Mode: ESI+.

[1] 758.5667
117.070 145 C9H9+
140.062 152
146.996 118
184.073 999
185.062 118
186.078 186
218.965 133
241.199 116
301.208 128
397.289 191
425.301 142 C21H46O6P+
433.794 135
445.049 176
453.158 128
481.304 123
501.156 135
615.437 118 C34H64O7P+ loss of C8H17NO
758.560 147 C42H81NO8P+ precursor
Interpretation: Level 3: PC 34:2 | C42H80NO8P | [M+H]+. Retention time: 560 s.

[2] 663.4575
178.024 48
178.167 49
180.889 47
184.074 242
253.080 47
273.872 47
317.205 41
318.204 43
325.218 164 C22H29O2+
326.214 49
343.224 999 C20H32NaO3+
344.228 225
344.939 53
350.208 46
365.206 54
367.222 65 C22H32NaO3+
368.215 46
622.371 52
Interpretation: The ion is C40H64NaO6+. (p = 0.98). Retention time: 435 s.

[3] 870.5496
131.078 115
164.947 137
168.086 109 C5H14NO5+
184.073 999
255.140 111
309.168 133 C17H25O5+
412.182 109
475.327 109 C25H47O8+
519.369 131 C31H51O6+
535.406 125
611.377 103
619.573 101
622.461 105 C36H65NO5P+
770.341 109
810.046 103
834.514 113
849.456 111
852.541 218 C46H79NO11P+ loss of H2O
Interpretation: The ion is C46H81NO12P+. Class: Glycerophospholipids. (p = 0.92). Retention time: 455 s.

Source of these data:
Organism or sample type: Mus musculus
Acquired on: maXis
Sample: extract: ethanol-water (9:1); sex: female; health: healthy; genotype: specific pathogen free; method: extraction ethanol-water (9:1); C18 positive ESI
Project: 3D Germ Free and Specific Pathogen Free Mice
Tags: mouse
